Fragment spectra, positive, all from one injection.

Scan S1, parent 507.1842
87.045/2(C4H7O2+) 89.060/7(C4H9O2+) 97.101/3(C7H13+) 99.044/1(C5H7O2+) 107.086/2(C8H11+) 115.037/2(C3H8NaO3+) 125.096/5 133.086/3(C6H13O3+) 165.091/2(C10H13O2+) 177.114/1 189.112/3(C9H17O4+) 227.131/1 245.138/4(C12H21O5+) 263.052/19(C11H12NaO6+) 264.056/3 267.121/2(C12H20NaO5+) 285.132/2(C12H22NaO6+) 507.184/100(C23H32NaO11+ precursor)
Ion C23H32NaO11+, likely [M+Na]+ of C23H32O11; structure open. Another ion of the same compound would help confirm this. Estimated probability 0.92. Eluted at 3.5 min.

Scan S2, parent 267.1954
81.070/53(C6H9+) 93.070/38(C7H9+) 95.086/49(C7H11+) 99.082/22 105.071/20 107.086/30(C8H11+) 109.066/20 109.102/33(C8H13+) 119.086/22(C9H11+) 121.101/28(C9H13+) 133.103/24 135.117/22(C10H15+) 147.117/20(C11H15+) 149.132/20(C11H17+) 151.112/33(C10H15O+) 225.184/26(C14H25O2+ (C2H2O lost)) 249.185/65(C16H25O2+ (H2O lost)) 267.196/100(C16H27O3+ precursor)
Ion formula C16H27O3+; adduct and structure open. Estimated probability 1.00. Eluted at 4.7 min.

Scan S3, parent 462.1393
75.045/5(C3H7O2+) 149.023/100(C8H5O3+) 150.026/10 205.049/41(C11H9O4+) 206.053/6 223.060/23(C11H11O5+) 224.063/3 279.086/7(C14H15O6+) 297.096/39(C14H17O7+) 298.100/8 353.065/3 427.102/19(C22H19O9+ (H2O + NH3 lost)) 428.105/6 445.113/3
Ion C22H24NO10+, likely [M+NH4]+ of C22H20O10; structure open. Estimated probability 0.98. Eluted at 3.6 min.

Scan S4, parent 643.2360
87.045/13(C4H7O2+) 89.060/47(C4H9O2+) 133.086/28(C6H13O3+) 167.070/100(C9H11O3+) 168.074/12 173.060/18(C11H9O2+) 177.112/8(C8H17O4+) 181.049/72(C9H9O4+) 191.070/60(C11H11O3+) 192.074/9 205.086/7(C12H13O3+) 225.076/7(C11H13O5+) 233.080/17(C13H13O4+) 235.096/10(C13H15O4+) 263.091/10(C14H15O5+) 387.144/13(C21H23O7+) 417.154/49(C22H25O8+) 418.157/13
Ion C33H39O13+, likely [M+H]+ of C33H38O13; structure open. Class: Furanoid lignans. Estimated probability 0.88. Eluted at 3.7 min.

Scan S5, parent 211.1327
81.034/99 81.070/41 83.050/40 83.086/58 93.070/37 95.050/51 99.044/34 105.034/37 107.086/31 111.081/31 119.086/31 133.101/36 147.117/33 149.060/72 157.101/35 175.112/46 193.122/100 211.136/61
No annotation. Eluted at 4.2 min.

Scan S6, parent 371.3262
81.070/3(C6H9+) 93.070/5 95.086/4(C7H11+) 107.087/2 109.102/4(C8H13+) 125.096/2 253.216/10 268.236/5 268.263/100(C17H34NO+) 269.266/23
Level 3: related to the [M+H]+ ion of Lauramidopropyl betaine, CCCCCCCCCCCC(=O)NCCC[N+](C)(C)CC(=O)[O-], with +C2H4 (+28.0313 Da). (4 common, 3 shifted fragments) That gives C21H42N2O3 ([M+H]+). Treat the relationship as a lead only. Eluted at 5.0 min.

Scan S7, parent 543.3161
81.070/29(C6H9+) 83.086/51(C6H11+) 93.070/24(C7H9+) 95.086/32(C7H11+) 97.102/49(C7H13+) 99.044/28(C5H7O2+) 101.060/39(C5H9O2+) 107.086/50(C8H11+) 109.101/28(C8H13+) 111.081/35(C7H11O+) 125.096/100 143.107/30(C8H15O2+) 175.098/32(C8H15O4+) 189.112/59(C9H17O4+) 213.112/24(C11H17O4+) 227.127/56(C12H19O4+) 355.211/25(C19H31O6+) 525.306/27(C28H45O9+ (H2O lost))
Best ion formula, uncertain: C28H47O10+. Estimated probability 0.88. Eluted at 4.7 min.

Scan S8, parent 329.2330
81.070/52(C6H9+) 93.070/48(C7H9+) 95.049/30(C6H7O+) 95.086/52(C7H11+) 97.103/33 99.081/49(C6H11O+) 107.086/46(C8H11+) 109.101/55(C8H13+) 119.086/33(C9H11+) 121.101/40(C9H13+) 125.098/39 139.112/63(C9H15O+) 157.122/51(C9H17O2+) 173.119/33 193.122/31 211.132/40(C12H19O3+) 277.220/31 293.210/100(C18H29O3+ (2 H2O lost))
Ion formula C18H33O5+; adduct and structure open. Estimated probability 1.00. Eluted at 4.1 min.

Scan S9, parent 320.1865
81.071/9 85.030/8 93.071/16 95.050/6(C6H7O+) 95.086/43(C7H11+) 99.044/7(C5H7O2+) 99.081/7(C6H11O+) 107.086/10(C8H11+) 109.066/7 109.101/24(C8H13+) 119.086/20(C9H11+) 120.081/43(C8H10N+) 121.101/6(C9H13+) 137.096/23(C9H13O+) 155.107/100(C9H15O2+) 156.110/11 166.086/36(C9H12NO2+) 303.200/6
Ion C18H26NO4+, likely [M+H]+ of C18H25NO4; structure open. Estimated probability 0.96. Eluted at 4.3 min.

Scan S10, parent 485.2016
83.086/7(C6H11+) 89.060/17(C4H9O2+) 97.102/27(C7H13+) 107.086/12(C8H11+) 125.096/42 133.086/9(C6H13O3+) 135.080/7(C9H11O+) 149.023/96(C8H5O3+) 150.027/10 153.091/6(C9H13O2+) 171.102/9(C9H15O3+) 189.112/38(C9H17O4+) 205.050/6(C11H9O4+) 223.060/38(C11H11O5+) 227.127/23(C12H19O4+) 245.138/100(C12H21O5+) 246.141/16 467.190/15(C23H31O10+ (H2O lost))
Best ion formula, uncertain: C23H33O11+. Estimated probability 0.84. Eluted at 3.5 min.

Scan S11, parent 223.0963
149.023/100(C8H5O3+ (C4H10O lost)) 150.027/11 177.054/24(C10H9O3+ (C2H6O lost)) 178.058/3
Diethyl phthalate, CCOC(=O)c1ccccc1C(=O)OCC; C12H14O4, [M+H]+. No standard was run. Estimated probability 0.91. Eluted at 4.5 min.
Chance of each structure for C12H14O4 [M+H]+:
0.91 Diethyl phthalate, CCOC(=O)c1ccccc1C(=O)OCC
0.09 not listed

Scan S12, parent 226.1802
81.070/30(C6H9+) 83.086/25(C6H11+) 93.070/17(C7H9+) 95.087/26 97.102/26(C7H13+) 107.086/27(C8H11+) 109.101/32(C8H13+) 121.101/22(C9H13+) 123.080/13 125.096/27 151.112/12(C10H15O+ (C3H9NO lost)) 163.150/32 167.070/20 173.132/13(C13H17+ (2 H2O + NH3 lost)) 180.174/61(C12H22N+ (CH2O2 lost)) 181.161/12 209.153/16(C13H21O2+ (NH3 lost)) 226.180/100(C13H24NO2+ precursor)
Ion formula C13H24NO2+; adduct and structure open. Estimated probability 0.99. Eluted at 3.8 min.

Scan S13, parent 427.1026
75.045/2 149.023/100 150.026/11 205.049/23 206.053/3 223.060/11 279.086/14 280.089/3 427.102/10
No confident match or formula. Eluted at 3.6 min.

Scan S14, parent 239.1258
81.070/17(C6H9+) 89.061/17 93.070/16(C7H9+) 95.050/16(C6H7O+) 95.086/22(C7H11+) 99.044/13(C5H7O2+) 99.081/16(C6H11O+) 105.034/100(C7H5O+) 107.086/17(C8H11+) 109.065/14(C7H9O+) 109.101/11(C8H13+) 121.103/14 123.081/13 153.093/16 163.075/95 164.079/11 222.149/34 239.125/92(C11H20NaO4+ precursor)
Ion C11H20NaO4+, likely [M+Na]+ of C11H20O4; structure open. Another ion of the same compound would help confirm this. Estimated probability 0.92. Eluted at 4.0 min.

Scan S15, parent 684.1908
75.045/5(C3H7O2+) 89.060/4 149.023/100(C8H5O3+) 150.027/9 205.049/44(C11H9O4+) 206.053/6 223.060/36(C11H11O5+) 224.063/5 279.086/16(C14H15O6+) 280.090/3 297.096/18(C14H17O7+) 298.100/3 427.102/15(C22H19O9+) 428.104/4 501.138/3 519.149/3 649.155/9(C33H29O14+ (H2O + NH3 lost)) 650.156/4
Ion C33H34NO15+, likely [M+NH4]+ of C33H30O15; structure open. Estimated probability 0.95. Eluted at 4.2 min.
Chance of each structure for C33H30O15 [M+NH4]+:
0.15 O=C(O)c1ccccc1C(=O)OCC(O)COC(=O)c1ccccc1C(=O)OCC(O)COC(=O)c1ccccc1C(=O)OCC1CO1 (in silico)
0.85 not listed

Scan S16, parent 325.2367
81.070/76(C6H9+) 83.086/30(C6H11+) 93.070/55(C7H9+) 95.086/100(C7H11+) 97.102/34(C7H13+) 99.081/45(C6H11O+) 107.086/53(C8H11+) 109.101/83(C8H13+) 121.101/58(C9H13+) 123.117/39(C9H15+) 125.096/86 133.101/36(C10H13+) 135.117/47(C10H15+) 137.096/30(C9H13O+) 139.112/30(C9H15O+) 155.107/44(C9H15O2+) 291.195/31(C18H27O3+ (CH6O lost)) 325.236/55(C19H33O4+ precursor)
Ion formula C19H33O4+; adduct and structure open. Estimated probability 0.99. Eluted at 5.0 min.

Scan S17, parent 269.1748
79.055/33(C6H7+) 81.070/97(C6H9+) 93.070/91(C7H9+) 95.086/57(C7H11+) 97.066/40 99.081/33(C6H11O+) 107.086/64(C8H11+) 121.101/42(C9H13+) 133.103/39 135.117/33(C10H15+) 149.132/68(C11H17+) 159.117/56(C12H15+) 165.072/42 165.127/36(C11H17O+) 177.127/33(C12H17O+ (C3H8O3 lost)) 183.080/49 211.075/60 269.174/100(C15H25O4+ precursor)
Ion formula C15H25O4+; adduct and structure open. Estimated probability 1.00. Eluted at 3.6 min.

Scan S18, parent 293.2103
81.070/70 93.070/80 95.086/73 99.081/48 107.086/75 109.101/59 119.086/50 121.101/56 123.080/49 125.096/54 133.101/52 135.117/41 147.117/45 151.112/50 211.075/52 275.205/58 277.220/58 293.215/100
Unknown. Eluted at 4.5 min.

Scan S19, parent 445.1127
75.045/4(C3H7O2+) 99.044/3 107.086/2 109.065/2 123.044/2 123.081/2 125.096/3 149.023/100(C8H5O3+) 150.027/10 163.039/2 205.049/27(C11H9O4+) 206.053/4 223.060/16(C11H11O5+) 224.064/2 279.086/2 297.096/19(C14H17O7+) 298.100/4
Best ion formula, uncertain: C22H21O10+. Estimated probability 0.59. Eluted at 3.5 min.

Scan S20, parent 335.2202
81.071/4 85.065/3(C5H9O+) 93.070/5(C7H9+) 95.086/5(C7H11+) 99.045/4 107.086/5(C8H11+) 109.065/4(C7H9O+) 109.102/4(C8H13+) 121.101/4(C9H13+) 123.081/3 125.096/4 127.076/4(C7H11O2+) 133.103/3 135.117/3(C10H15+) 145.103/3 151.114/3 317.215/4 335.225/100(C20H31O4+ precursor)
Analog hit: FA 18:3;O2 | [M+H-H2O]+ | delta +42.0106 | +C2H2O. (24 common, 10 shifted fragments) Ion formula C20H31O4+. Treat the relationship as a lead only. Eluted at 4.3 min.

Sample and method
Source given for the study: environmental samples
Mass spectrometer: Q Exactive
Preparation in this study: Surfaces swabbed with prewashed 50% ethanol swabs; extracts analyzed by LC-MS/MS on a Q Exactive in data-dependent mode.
Setting: roommates apartment
Extract: 50% ethanol swab
Material: surface swab
Title: MS Human Habitat Group 4
Keywords: Room, floor, furniture, environment
